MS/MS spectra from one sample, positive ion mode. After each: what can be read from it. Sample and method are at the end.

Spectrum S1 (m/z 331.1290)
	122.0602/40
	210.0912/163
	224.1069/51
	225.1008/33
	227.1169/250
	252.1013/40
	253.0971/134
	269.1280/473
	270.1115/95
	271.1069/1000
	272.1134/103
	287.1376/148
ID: Ion C17H19N2O5+, likely [M+H]+ of C17H18N2O5; structure open. (p = 0.94). RT 33.1 min.
Annotated peaks: 287.1376 C16H19N2O3+ (CO2 lost); 271.1069 C15H15N2O3+ (C2H4O2 lost); 270.1115 C16H16NO3+ (CH3NO2 lost); 269.1280 C16H17N2O2+ (CH2O3 lost); 253.0971 C15H13N2O2+ (C2H6O3 lost); 227.1169 C14H15N2O+ (C3H4O4 lost); 224.1069 C15H14NO+ (C2H5NO4 lost); 210.0912 C14H12NO+ (C3H7NO4 lost)

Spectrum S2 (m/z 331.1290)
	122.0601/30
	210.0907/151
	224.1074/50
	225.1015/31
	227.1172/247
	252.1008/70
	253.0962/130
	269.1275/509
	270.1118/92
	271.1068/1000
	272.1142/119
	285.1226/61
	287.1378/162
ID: Ion C17H19N2O5+, likely [M+H]+ of C17H18N2O5; structure open. (p = 0.94). RT 33.2 min.
Annotated peaks: 287.1378 C16H19N2O3+ (CO2 lost); 285.1226 C16H17N2O3+ (CH2O2 lost); 271.1068 C15H15N2O3+ (C2H4O2 lost); 270.1118 C16H16NO3+ (CH3NO2 lost); 269.1275 C16H17N2O2+ (CH2O3 lost); 253.0962 C15H13N2O2+ (C2H6O3 lost); 252.1008 C16H14NO2+ (CH5NO3 lost); 227.1172 C14H15N2O+ (C3H4O4 lost); 224.1074 C15H14NO+ (C2H5NO4 lost); 210.0907 C14H12NO+ (C3H7NO4 lost)

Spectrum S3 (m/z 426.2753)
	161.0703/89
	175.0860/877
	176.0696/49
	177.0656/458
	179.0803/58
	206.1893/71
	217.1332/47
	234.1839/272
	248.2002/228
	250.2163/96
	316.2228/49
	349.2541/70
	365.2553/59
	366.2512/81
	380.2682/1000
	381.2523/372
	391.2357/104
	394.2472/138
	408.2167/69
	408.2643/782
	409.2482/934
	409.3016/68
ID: Ion formula C25H36N3O3+; adduct and structure open. (p = 1.00). RT 33.1 min.
Annotated peaks: 409.2482 C25H33N2O3+ (NH3 lost); 408.2643 C25H34N3O2+ (H2O lost); 394.2472 C24H32N3O2+ (CH4O lost); 391.2357 C25H31N2O2+ (H2O + NH3 lost); 381.2523 C24H33N2O2+ (CH3NO lost); 380.2682 C24H34N3O+ (CH2O2 lost); 366.2512 C23H32N3O+ (C2H4O2 lost); 365.2553 C24H33N2O+ (CH3NO2 lost); 250.2163 C16H28NO+ (C9H8N2O2 lost); 248.2002 C16H26NO+ (C9H10N2O2 lost); 234.1839 C15H24NO+ (C10H12N2O2 lost); 217.1332 C13H17N2O+; 206.1893 C14H24N+; 179.0803 C9H11N2O2+; 177.0656 C9H9N2O2+; 176.0696 C10H10NO2+; 175.0860 C10H11N2O+; 161.0703 C9H9N2O+

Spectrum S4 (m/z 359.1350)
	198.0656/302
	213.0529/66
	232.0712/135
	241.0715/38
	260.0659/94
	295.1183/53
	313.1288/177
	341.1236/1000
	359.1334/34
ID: Ion C17H19N4O5+, likely [M+H]+ of C17H18N4O5; structure open. (p = 0.98). RT 33.1 min.
Annotated peaks: 359.1334 C17H19N4O5+ (precursor); 341.1236 C17H17N4O4+ (H2O lost); 313.1288 C16H17N4O3+ (CH2O2 lost); 295.1183 C16H15N4O2+ (CH2O2 + H2O lost); 260.0659 C12H10N3O4+ (C5H9NO lost); 232.0712 C11H10N3O3+ (C6H9NO2 lost); 198.0656 C11H8N3O+ (C6H11NO4 lost)

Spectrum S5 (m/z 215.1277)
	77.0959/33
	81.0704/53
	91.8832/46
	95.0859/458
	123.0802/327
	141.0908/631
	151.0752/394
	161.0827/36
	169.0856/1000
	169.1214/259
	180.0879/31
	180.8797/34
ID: Ion C11H19O4+, likely [M+H]+ of C11H18O4; structure open. (p = 0.99). RT 33.1 min.
Annotated peaks: 169.1214 C10H17O2+ (CH2O2 lost); 169.0856 C9H13O3+ (C2H6O lost); 151.0752 C9H11O2+ (C2H8O2 lost); 141.0908 C8H13O2+ (C3H6O2 lost); 123.0802 C8H11O+ (C3H8O3 lost); 95.0859 C7H11+ (C4H8O4 lost); 81.0704 C6H9+ (C5H10O4 lost)

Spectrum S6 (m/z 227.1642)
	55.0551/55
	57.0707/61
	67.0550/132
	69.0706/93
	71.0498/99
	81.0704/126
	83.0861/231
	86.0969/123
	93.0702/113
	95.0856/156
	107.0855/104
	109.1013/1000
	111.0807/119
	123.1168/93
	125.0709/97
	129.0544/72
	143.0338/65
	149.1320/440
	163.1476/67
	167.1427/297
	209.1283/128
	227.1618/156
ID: Formula only (level 4): ion C13H23O3+; adduct uncertain. RT 33.2 min.
Annotated peaks: 227.1618 C13H23O3+ (precursor); 167.1427 C11H19O+ (C2H4O2 lost); 163.1476 C12H19+ (CH2O2 + H2O lost); 149.1320 C11H17+ (C2H6O3 lost); 129.0544 C6H9O3+ (C7H14 lost); 123.1168 C9H15+ (C4H8O3 lost); 111.0807 C7H11O+ (C6H12O2 lost); 109.1013 C8H13+ (C5H10O3 lost); 107.0855 C8H11+ (C5H12O3 lost); 95.0856 C7H11+ (C6H12O3 lost); 93.0702 C7H9+ (C6H14O3 lost); 83.0861 C6H11+ (C7H12O3 lost); 81.0704 C6H9+ (C7H14O3 lost); 71.0498 C4H7O+ (C9H16O2 lost); 69.0706 C5H9+ (C8H14O3 lost); 67.0550 C5H7+ (C8H16O3 lost); 57.0707 C4H9+ (C9H14O3 lost); 55.0551 C4H7+ (C9H16O3 lost)

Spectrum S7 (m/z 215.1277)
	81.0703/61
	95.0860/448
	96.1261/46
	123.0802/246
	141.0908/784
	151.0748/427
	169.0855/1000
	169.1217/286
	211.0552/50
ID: Ion C11H19O4+, likely [M+H]+ of C11H18O4; structure open. (p = 0.99). RT 33.1 min.
Annotated peaks: 169.1217 C10H17O2+ (CH2O2 lost); 169.0855 C9H13O3+ (C2H6O lost); 151.0748 C9H11O2+ (C2H8O2 lost); 141.0908 C8H13O2+ (C3H6O2 lost); 123.0802 C8H11O+ (C3H8O3 lost); 95.0860 C7H11+ (C4H8O4 lost); 81.0703 C6H9+ (C5H10O4 lost)

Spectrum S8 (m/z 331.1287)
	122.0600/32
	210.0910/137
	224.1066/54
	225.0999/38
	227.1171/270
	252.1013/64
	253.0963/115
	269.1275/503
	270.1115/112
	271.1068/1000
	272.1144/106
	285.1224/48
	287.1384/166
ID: Ion C17H19N2O5+, likely [M+H]+ of C17H18N2O5; structure open. (p = 0.94). RT 33.1 min.
Annotated peaks: 287.1384 C16H19N2O3+ (CO2 lost); 285.1224 C16H17N2O3+ (CH2O2 lost); 271.1068 C15H15N2O3+ (C2H4O2 lost); 270.1115 C16H16NO3+ (CH3NO2 lost); 269.1275 C16H17N2O2+ (CH2O3 lost); 253.0963 C15H13N2O2+ (C2H6O3 lost); 252.1013 C16H14NO2+ (CH5NO3 lost); 227.1171 C14H15N2O+ (C3H4O4 lost); 224.1066 C15H14NO+ (C2H5NO4 lost); 210.0910 C14H12NO+ (C3H7NO4 lost)

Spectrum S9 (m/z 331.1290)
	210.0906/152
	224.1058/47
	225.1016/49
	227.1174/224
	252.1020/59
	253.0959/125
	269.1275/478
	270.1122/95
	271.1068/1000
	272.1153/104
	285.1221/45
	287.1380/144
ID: Ion C17H19N2O5+, likely [M+H]+ of C17H18N2O5; structure open. (p = 0.94). RT 33.1 min.
Annotated peaks: 287.1380 C16H19N2O3+ (CO2 lost); 285.1221 C16H17N2O3+ (CH2O2 lost); 271.1068 C15H15N2O3+ (C2H4O2 lost); 270.1122 C16H16NO3+ (CH3NO2 lost); 269.1275 C16H17N2O2+ (CH2O3 lost); 253.0959 C15H13N2O2+ (C2H6O3 lost); 252.1020 C16H14NO2+ (CH5NO3 lost); 227.1174 C14H15N2O+ (C3H4O4 lost); 225.1016 C14H13N2O+ (C3H6O4 lost); 224.1058 C15H14NO+ (C2H5NO4 lost); 210.0906 C14H12NO+ (C3H7NO4 lost)

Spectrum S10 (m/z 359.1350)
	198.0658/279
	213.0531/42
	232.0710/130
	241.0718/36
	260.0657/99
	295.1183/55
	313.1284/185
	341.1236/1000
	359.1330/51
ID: Ion C17H19N4O5+, likely [M+H]+ of C17H18N4O5; structure open. (p = 0.98). RT 33.1 min.
Annotated peaks: 359.1330 C17H19N4O5+ (precursor); 341.1236 C17H17N4O4+ (H2O lost); 313.1284 C16H17N4O3+ (CH2O2 lost); 295.1183 C16H15N4O2+ (CH2O2 + H2O lost); 260.0657 C12H10N3O4+ (C5H9NO lost); 232.0710 C11H10N3O3+ (C6H9NO2 lost); 198.0658 C11H8N3O+ (C6H11NO4 lost)

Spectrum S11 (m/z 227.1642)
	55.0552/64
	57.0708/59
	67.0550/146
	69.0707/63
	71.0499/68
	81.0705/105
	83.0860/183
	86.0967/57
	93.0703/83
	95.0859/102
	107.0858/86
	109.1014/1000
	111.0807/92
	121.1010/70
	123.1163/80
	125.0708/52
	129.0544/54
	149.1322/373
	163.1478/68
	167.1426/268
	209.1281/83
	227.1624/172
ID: Ion formula C13H23O3+; adduct and structure open. (p = 1.00). RT 33.1 min.
Annotated peaks: 227.1624 C13H23O3+ (precursor); 167.1426 C11H19O+ (C2H4O2 lost); 163.1478 C12H19+ (CH2O2 + H2O lost); 149.1322 C11H17+ (C2H6O3 lost); 129.0544 C6H9O3+ (C7H14 lost); 123.1163 C9H15+ (C4H8O3 lost); 121.1010 C9H13+ (C4H10O3 lost); 111.0807 C7H11O+ (C6H12O2 lost); 109.1014 C8H13+ (C5H10O3 lost); 107.0858 C8H11+ (C5H12O3 lost); 95.0859 C7H11+ (C6H12O3 lost); 93.0703 C7H9+ (C6H14O3 lost); 83.0860 C6H11+ (C7H12O3 lost); 81.0705 C6H9+ (C7H14O3 lost); 71.0499 C4H7O+ (C9H16O2 lost); 69.0707 C5H9+ (C8H14O3 lost); 67.0550 C5H7+ (C8H16O3 lost); 57.0708 C4H9+ (C9H14O3 lost); 55.0552 C4H7+ (C9H16O3 lost)

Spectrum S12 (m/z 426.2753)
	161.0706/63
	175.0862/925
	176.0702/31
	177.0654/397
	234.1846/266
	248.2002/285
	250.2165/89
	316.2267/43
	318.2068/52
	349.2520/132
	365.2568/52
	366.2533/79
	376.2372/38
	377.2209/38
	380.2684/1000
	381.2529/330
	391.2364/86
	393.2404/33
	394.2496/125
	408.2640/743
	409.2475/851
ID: Ion formula C25H36N3O3+; adduct and structure open. (p = 1.00). RT 33.1 min.
Annotated peaks: 409.2475 C25H33N2O3+ (NH3 lost); 408.2640 C25H34N3O2+ (H2O lost); 394.2496 C24H32N3O2+ (CH4O lost); 391.2364 C25H31N2O2+ (H2O + NH3 lost); 381.2529 C24H33N2O2+ (CH3NO lost); 380.2684 C24H34N3O+ (CH2O2 lost); 366.2533 C23H32N3O+ (C2H4O2 lost); 365.2568 C24H33N2O+ (CH3NO2 lost); 318.2068 C19H28NO3+ (C6H8N2 lost); 316.2267 C20H30NO2+ (C5H6N2O lost); 250.2165 C16H28NO+ (C9H8N2O2 lost); 248.2002 C16H26NO+ (C9H10N2O2 lost); 234.1846 C15H24NO+ (C10H12N2O2 lost); 177.0654 C9H9N2O2+; 175.0862 C10H11N2O+; 161.0706 C9H9N2O+

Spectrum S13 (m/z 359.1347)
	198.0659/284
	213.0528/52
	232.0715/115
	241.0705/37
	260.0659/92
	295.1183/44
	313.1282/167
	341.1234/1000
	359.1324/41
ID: Ion C17H19N4O5+, likely [M+H]+ of C17H18N4O5; structure open. (p = 0.98). RT 33.1 min.
Annotated peaks: 359.1324 C17H19N4O5+ (precursor); 341.1234 C17H17N4O4+ (H2O lost); 313.1282 C16H17N4O3+ (CH2O2 lost); 295.1183 C16H15N4O2+ (CH2O2 + H2O lost); 260.0659 C12H10N3O4+ (C5H9NO lost); 232.0715 C11H10N3O3+ (C6H9NO2 lost); 198.0659 C11H8N3O+ (C6H11NO4 lost)

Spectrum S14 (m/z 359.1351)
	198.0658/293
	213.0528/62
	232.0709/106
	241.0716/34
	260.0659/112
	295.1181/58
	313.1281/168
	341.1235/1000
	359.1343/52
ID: Ion C17H19N4O5+, likely [M+H]+ of C17H18N4O5; structure open. (p = 0.98). RT 33.1 min.
Annotated peaks: 359.1343 C17H19N4O5+ (precursor); 341.1235 C17H17N4O4+ (H2O lost); 313.1281 C16H17N4O3+ (CH2O2 lost); 295.1181 C16H15N4O2+ (CH2O2 + H2O lost); 260.0659 C12H10N3O4+ (C5H9NO lost); 232.0709 C11H10N3O3+ (C6H9NO2 lost); 198.0658 C11H8N3O+ (C6H11NO4 lost)

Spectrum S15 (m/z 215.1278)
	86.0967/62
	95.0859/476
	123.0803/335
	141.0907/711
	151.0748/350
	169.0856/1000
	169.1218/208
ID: Ion C11H19O4+, likely [M+H]+ of C11H18O4; structure open. (p = 0.99). RT 33.2 min.
Annotated peaks: 169.1218 C10H17O2+ (CH2O2 lost); 169.0856 C9H13O3+ (C2H6O lost); 151.0748 C9H11O2+ (C2H8O2 lost); 141.0907 C8H13O2+ (C3H6O2 lost); 123.0803 C8H11O+ (C3H8O3 lost); 95.0859 C7H11+ (C4H8O4 lost)

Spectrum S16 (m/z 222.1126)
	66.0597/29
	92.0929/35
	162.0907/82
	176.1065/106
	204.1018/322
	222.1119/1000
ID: Ion C12H16NO3+, likely [M+H]+ of C12H15NO3; structure open. (p = 0.88). RT 33.2 min.
Annotated peaks: 222.1119 C12H16NO3+ (precursor); 204.1018 C12H14NO2+ (H2O lost); 176.1065 C11H14NO+ (CH2O2 lost); 162.0907 C10H12NO+ (C2H4O2 lost)
Chance of each structure for C12H15NO3 [M+H]+: CC(=O)c1c(C(=O)O)c(C)n(C2CC2)c1C: 18%; other: 82%

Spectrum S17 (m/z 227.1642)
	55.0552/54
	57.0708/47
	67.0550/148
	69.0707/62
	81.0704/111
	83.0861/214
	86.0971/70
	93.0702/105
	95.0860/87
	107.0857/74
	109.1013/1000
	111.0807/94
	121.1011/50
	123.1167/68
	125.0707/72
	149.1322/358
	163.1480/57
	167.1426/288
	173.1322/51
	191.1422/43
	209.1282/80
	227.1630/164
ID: Ion formula C13H23O3+; adduct and structure open. (p = 1.00). RT 33.0 min.
Annotated peaks: 227.1630 C13H23O3+ (precursor); 191.1422 C13H19O+ (2 H2O lost); 173.1322 C13H17+ (3 H2O lost); 167.1426 C11H19O+ (C2H4O2 lost); 163.1480 C12H19+ (CH2O2 + H2O lost); 149.1322 C11H17+ (C2H6O3 lost); 123.1167 C9H15+ (C4H8O3 lost); 121.1011 C9H13+ (C4H10O3 lost); 111.0807 C7H11O+ (C6H12O2 lost); 109.1013 C8H13+ (C5H10O3 lost); 107.0857 C8H11+ (C5H12O3 lost); 95.0860 C7H11+ (C6H12O3 lost); 93.0702 C7H9+ (C6H14O3 lost); 83.0861 C6H11+ (C7H12O3 lost); 81.0704 C6H9+ (C7H14O3 lost); 69.0707 C5H9+ (C8H14O3 lost); 67.0550 C5H7+ (C8H16O3 lost); 57.0708 C4H9+ (C9H14O3 lost); 55.0552 C4H7+ (C9H16O3 lost)

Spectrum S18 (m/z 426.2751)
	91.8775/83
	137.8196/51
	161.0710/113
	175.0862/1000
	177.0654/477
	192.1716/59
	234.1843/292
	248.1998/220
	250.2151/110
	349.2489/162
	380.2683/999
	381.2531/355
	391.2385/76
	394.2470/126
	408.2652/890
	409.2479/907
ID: Ion formula C25H36N3O3+; adduct and structure open. (p = 1.00). RT 33.1 min.
Annotated peaks: 409.2479 C25H33N2O3+ (NH3 lost); 408.2652 C25H34N3O2+ (H2O lost); 394.2470 C24H32N3O2+ (CH4O lost); 391.2385 C25H31N2O2+ (H2O + NH3 lost); 381.2531 C24H33N2O2+ (CH3NO lost); 380.2683 C24H34N3O+ (CH2O2 lost); 349.2489 C20H33N2O3+ (C5H3N lost); 250.2151 C16H28NO+ (C9H8N2O2 lost); 248.1998 C16H26NO+ (C9H10N2O2 lost); 234.1843 C15H24NO+ (C10H12N2O2 lost); 192.1716 C8H22N3O2+; 177.0654 C9H9N2O2+; 175.0862 C10H11N2O+; 161.0710 C9H9N2O+

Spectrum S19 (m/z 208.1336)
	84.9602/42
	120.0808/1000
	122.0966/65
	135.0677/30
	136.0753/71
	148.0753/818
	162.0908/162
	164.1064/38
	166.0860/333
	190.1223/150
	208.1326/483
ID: Ion formula C12H18NO2+; adduct and structure open. (p = 1.00). RT 33.2 min.
Annotated peaks: 208.1326 C12H18NO2+ (precursor); 190.1223 C12H16NO+ (H2O lost); 166.0860 C9H12NO2+ (C3H6 lost); 162.0908 C10H12NO+ (C2H6O lost); 148.0753 C9H10NO+ (C3H8O lost); 136.0753 C8H10NO+ (C4H8O lost); 122.0966 C8H12N+ (C4H6O2 lost); 120.0808 C8H10N+ (C4H8O2 lost)

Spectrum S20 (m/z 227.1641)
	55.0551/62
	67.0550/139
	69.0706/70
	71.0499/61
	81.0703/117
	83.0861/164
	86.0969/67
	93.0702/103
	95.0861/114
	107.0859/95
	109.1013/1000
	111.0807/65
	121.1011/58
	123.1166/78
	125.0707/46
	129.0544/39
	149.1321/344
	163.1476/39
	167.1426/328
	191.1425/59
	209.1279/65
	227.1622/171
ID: Ion formula C13H23O3+; adduct and structure open. (p = 1.00). RT 33.1 min.
Annotated peaks: 227.1622 C13H23O3+ (precursor); 191.1425 C13H19O+ (2 H2O lost); 167.1426 C11H19O+ (C2H4O2 lost); 149.1321 C11H17+ (C2H6O3 lost); 123.1166 C9H15+ (C4H8O3 lost); 121.1011 C9H13+ (C4H10O3 lost); 111.0807 C7H11O+ (C6H12O2 lost); 109.1013 C8H13+ (C5H10O3 lost); 107.0859 C8H11+ (C5H12O3 lost); 95.0861 C7H11+ (C6H12O3 lost); 93.0702 C7H9+ (C6H14O3 lost); 83.0861 C6H11+ (C7H12O3 lost); 81.0703 C6H9+ (C7H14O3 lost); 71.0499 C4H7O+ (C9H16O2 lost); 69.0706 C5H9+ (C8H14O3 lost); 67.0550 C5H7+ (C8H16O3 lost); 55.0551 C4H7+ (C9H16O3 lost)

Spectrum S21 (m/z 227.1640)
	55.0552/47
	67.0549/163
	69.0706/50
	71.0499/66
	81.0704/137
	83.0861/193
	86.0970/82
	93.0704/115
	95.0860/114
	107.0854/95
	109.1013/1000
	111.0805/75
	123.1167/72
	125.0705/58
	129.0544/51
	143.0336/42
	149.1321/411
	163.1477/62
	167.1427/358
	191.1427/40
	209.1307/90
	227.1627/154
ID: Ion formula C13H23O3+; adduct and structure open. (p = 1.00). RT 33.1 min.
Annotated peaks: 227.1627 C13H23O3+ (precursor); 191.1427 C13H19O+ (2 H2O lost); 167.1427 C11H19O+ (C2H4O2 lost); 163.1477 C12H19+ (CH2O2 + H2O lost); 149.1321 C11H17+ (C2H6O3 lost); 129.0544 C6H9O3+ (C7H14 lost); 123.1167 C9H15+ (C4H8O3 lost); 111.0805 C7H11O+ (C6H12O2 lost); 109.1013 C8H13+ (C5H10O3 lost); 107.0854 C8H11+ (C5H12O3 lost); 95.0860 C7H11+ (C6H12O3 lost); 93.0704 C7H9+ (C6H14O3 lost); 83.0861 C6H11+ (C7H12O3 lost); 81.0704 C6H9+ (C7H14O3 lost); 71.0499 C4H7O+ (C9H16O2 lost); 69.0706 C5H9+ (C8H14O3 lost); 67.0549 C5H7+ (C8H16O3 lost); 55.0552 C4H7+ (C9H16O3 lost)

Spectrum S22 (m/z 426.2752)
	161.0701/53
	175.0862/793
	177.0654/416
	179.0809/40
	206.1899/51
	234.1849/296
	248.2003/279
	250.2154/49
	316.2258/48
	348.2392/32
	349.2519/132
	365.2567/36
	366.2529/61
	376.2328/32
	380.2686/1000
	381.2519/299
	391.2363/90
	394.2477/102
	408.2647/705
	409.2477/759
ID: Ion formula C25H36N3O3+; adduct and structure open. (p = 1.00). RT 33.1 min.
Annotated peaks: 409.2477 C25H33N2O3+ (NH3 lost); 408.2647 C25H34N3O2+ (H2O lost); 394.2477 C24H32N3O2+ (CH4O lost); 391.2363 C25H31N2O2+ (H2O + NH3 lost); 381.2519 C24H33N2O2+ (CH3NO lost); 380.2686 C24H34N3O+ (CH2O2 lost); 366.2529 C23H32N3O+ (C2H4O2 lost); 316.2258 C20H30NO2+ (C5H6N2O lost); 250.2154 C16H28NO+ (C9H8N2O2 lost); 248.2003 C16H26NO+ (C9H10N2O2 lost); 234.1849 C15H24NO+ (C10H12N2O2 lost); 206.1899 C14H24N+; 177.0654 C9H9N2O2+; 175.0862 C10H11N2O+; 161.0701 C9H9N2O+

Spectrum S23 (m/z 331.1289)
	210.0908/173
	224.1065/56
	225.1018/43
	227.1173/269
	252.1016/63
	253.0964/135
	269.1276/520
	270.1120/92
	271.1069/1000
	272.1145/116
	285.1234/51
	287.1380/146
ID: Ion C17H19N2O5+, likely [M+H]+ of C17H18N2O5; structure open. (p = 0.94). RT 33.1 min.
Annotated peaks: 287.1380 C16H19N2O3+ (CO2 lost); 285.1234 C16H17N2O3+ (CH2O2 lost); 271.1069 C15H15N2O3+ (C2H4O2 lost); 270.1120 C16H16NO3+ (CH3NO2 lost); 269.1276 C16H17N2O2+ (CH2O3 lost); 253.0964 C15H13N2O2+ (C2H6O3 lost); 252.1016 C16H14NO2+ (CH5NO3 lost); 227.1173 C14H15N2O+ (C3H4O4 lost); 225.1018 C14H13N2O+ (C3H6O4 lost); 224.1065 C15H14NO+ (C2H5NO4 lost); 210.0908 C14H12NO+ (C3H7NO4 lost)

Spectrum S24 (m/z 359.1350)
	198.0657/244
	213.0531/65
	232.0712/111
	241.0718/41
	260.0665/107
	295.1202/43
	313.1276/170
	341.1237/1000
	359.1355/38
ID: Ion C17H19N4O5+, likely [M+H]+ of C17H18N4O5; structure open. (p = 0.98). RT 33.1 min.
Annotated peaks: 359.1355 C17H19N4O5+ (precursor); 341.1237 C17H17N4O4+ (H2O lost); 313.1276 C16H17N4O3+ (CH2O2 lost); 295.1202 C16H15N4O2+ (CH2O2 + H2O lost); 260.0665 C12H10N3O4+ (C5H9NO lost); 241.0718 C12H9N4O2+ (C5H10O3 lost); 232.0712 C11H10N3O3+ (C6H9NO2 lost); 198.0657 C11H8N3O+ (C6H11NO4 lost)

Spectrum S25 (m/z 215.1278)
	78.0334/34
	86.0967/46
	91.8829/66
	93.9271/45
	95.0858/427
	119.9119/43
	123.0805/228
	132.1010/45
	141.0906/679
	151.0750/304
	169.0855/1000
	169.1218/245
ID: Ion C11H19O4+, likely [M+H]+ of C11H18O4; structure open. (p = 0.99). RT 33.1 min.
Annotated peaks: 169.1218 C10H17O2+ (CH2O2 lost); 169.0855 C9H13O3+ (C2H6O lost); 151.0750 C9H11O2+ (C2H8O2 lost); 141.0906 C8H13O2+ (C3H6O2 lost); 123.0805 C8H11O+ (C3H8O3 lost); 95.0858 C7H11+ (C4H8O4 lost)

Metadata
Species: Streptomyces coelicolor
Instrument: Diones UltiMate 3000
Preparation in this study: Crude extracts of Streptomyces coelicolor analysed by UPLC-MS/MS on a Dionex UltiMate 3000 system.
Project: Streptomyces data August 2019
Tags: Streptomyces
Accession: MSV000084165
